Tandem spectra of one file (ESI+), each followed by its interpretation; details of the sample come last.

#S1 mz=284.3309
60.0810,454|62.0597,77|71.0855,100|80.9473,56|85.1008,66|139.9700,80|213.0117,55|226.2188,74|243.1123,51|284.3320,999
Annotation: Peaks explained: 85.1008 C6H13+, 71.0855 C5H11+, 60.0810 C3H10N+. Ion formula C19H42N+; adduct and structure open. Likely class: Organonitrogen compounds. (p = 1.00). It comes off at 1147 s.

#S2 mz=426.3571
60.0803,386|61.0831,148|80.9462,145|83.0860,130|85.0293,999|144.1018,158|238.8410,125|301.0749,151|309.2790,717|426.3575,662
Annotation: Assigned ions: 309.2790 C20H37O2+, 85.0293 C4H5O2+, 60.0803 C3H10N+. Ion formula C25H48NO4+; adduct and structure open. Likely class: Fatty Acyls. (p = 1.00). It comes off at 1147 s.

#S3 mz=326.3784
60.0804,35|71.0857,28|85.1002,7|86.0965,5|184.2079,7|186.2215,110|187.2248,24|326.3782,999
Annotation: Fragments: 186.2215 C12H28N+, 85.1002 C6H13+, 71.0857 C5H11+, 60.0804 C3H10N+. Ion formula C22H48N+; adduct and structure open. Likely class: Organonitrogen compounds. (p = 0.99). It comes off at 1149 s.

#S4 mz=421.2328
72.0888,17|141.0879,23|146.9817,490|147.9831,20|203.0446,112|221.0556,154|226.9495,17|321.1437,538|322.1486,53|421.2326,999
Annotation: Assigned ions: 321.1437 C12H27NaO6P+, 221.0556 C6H15NaO5P+, 146.9817 C2H5NaO4P+. Ion C18H39NaO7P+, likely [M+Na]+ of C18H39O7P; structure open. (p = 0.98). It comes off at 1173 s.
Candidates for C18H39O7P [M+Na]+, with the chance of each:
Tri(butoxyethyl)phosphate, CCCCOCCOP(=O)(OCCOCCCC)OCCOCCCC (17%)
not listed (83%)

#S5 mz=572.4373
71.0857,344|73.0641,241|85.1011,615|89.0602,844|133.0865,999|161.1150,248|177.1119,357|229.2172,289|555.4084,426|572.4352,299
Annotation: Fragment formulas: 555.4084 C28H59O10+, 133.0865 C6H13O3+, 89.0602 C4H9O2+, 85.1011 C6H13+. Ion C28H62NO10+, likely [M+NH4]+ of C28H58O10; structure open. Likely class: Organooxygen compounds. (p = 0.90). It comes off at 1177 s.
Candidates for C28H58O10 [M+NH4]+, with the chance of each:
CCCCCCCCCCOCCOCCOCCOCCOCCOCCOCCOCCOCCO (55%)
CC(C)CCCCCCCOCCOCCOCCOCCOCCOCCOCCOCCOCCO (4%)
not listed (41%)

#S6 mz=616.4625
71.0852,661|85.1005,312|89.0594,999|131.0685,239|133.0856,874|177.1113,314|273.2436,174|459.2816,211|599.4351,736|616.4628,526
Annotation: Peaks explained: 599.4351 C30H63O11+, 177.1113 C8H17O4+, 133.0856 C6H13O3+, 89.0594 C4H9O2+, 85.1005 C6H13+, 71.0852 C5H11+. Ion C30H66NO11+, likely [M+NH4]+ of C30H62O11; structure open. Likely class: Organooxygen compounds. (p = 0.93). It comes off at 1179 s.
Candidates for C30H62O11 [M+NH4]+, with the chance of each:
CCCCCCCCCCOCCOCCOCCOCCOCCOCCOCCOCCOCCOCCO (46%)
not listed (54%)

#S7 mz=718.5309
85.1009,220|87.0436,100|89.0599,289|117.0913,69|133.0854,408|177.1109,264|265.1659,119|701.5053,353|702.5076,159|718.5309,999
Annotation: Assigned ions: 701.5053 C35H73O13+, 133.0854 C6H13O3+. Ion C35H76NO13+, likely [M+NH4]+ of C35H72O13; structure open. (p = 0.94). It comes off at 1201 s.
Candidates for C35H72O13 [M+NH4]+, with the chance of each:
CCCCCCCCCCCOCCOCCOCCOCCOCCOCCOCCOCCOCCOCCOCCOCCO (43%)
not listed (57%)

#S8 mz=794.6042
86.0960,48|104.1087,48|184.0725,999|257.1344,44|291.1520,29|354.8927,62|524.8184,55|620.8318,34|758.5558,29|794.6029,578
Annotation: Fragments: 184.0725 C5H15NO4P+, 86.0960 C5H12N+. Level 3: PC O-38:5 | C46H84NO7P | [M+H]+. It comes off at 1245 s.

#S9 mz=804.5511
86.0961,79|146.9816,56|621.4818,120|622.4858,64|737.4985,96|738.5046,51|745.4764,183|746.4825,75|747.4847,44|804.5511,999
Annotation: Fragments: 745.4764 C41H71NaO8P+, 146.9816 C2H5NaO4P+, 86.0961 C5H12N+. Ion formula C44H80NNaO8P+; adduct and structure open. Likely class: Glycerophospholipids. (p = 0.95). It comes off at 1250 s.

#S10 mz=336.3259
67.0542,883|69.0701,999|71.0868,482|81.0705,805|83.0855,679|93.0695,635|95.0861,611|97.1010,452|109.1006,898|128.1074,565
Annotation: Fragment formulas: 109.1006 C8H13+, 81.0705 C6H9+, 69.0701 C5H9+, 67.0542 C5H7+. Ion formula C22H42NO+; adduct and structure open. (p = 0.91). It comes off at 1342 s.

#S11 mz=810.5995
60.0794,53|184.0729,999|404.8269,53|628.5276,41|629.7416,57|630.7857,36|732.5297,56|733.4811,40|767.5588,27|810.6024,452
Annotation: Peaks explained: 732.5297 C43H75NO6P+, 184.0729 C5H15NO4P+. PC 38:4, C46H84NO8P, [M+H]+; phosphatidylcholine by its class-specific fragments. Only the total of carbons and double bonds is known. It comes off at 1378 s.

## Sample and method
Source: Homo sapiens
Mass spectrometer: 6540 Q-TOF LC/MS
Sample metadata: time: 16 h; treatment: IL-12/IL-18 plus anti-CD3/CD28; material: MAIT cells (CD161+ TCR Va7.2+), intracellular extract
Project: Metabolomics Workbench ST001653 - GNPS Mucosal-Associated-Invariant-T (MAIT) cells stimulated with IL-12/IL-12, anti-CD3/CD28 or both for 16 hours
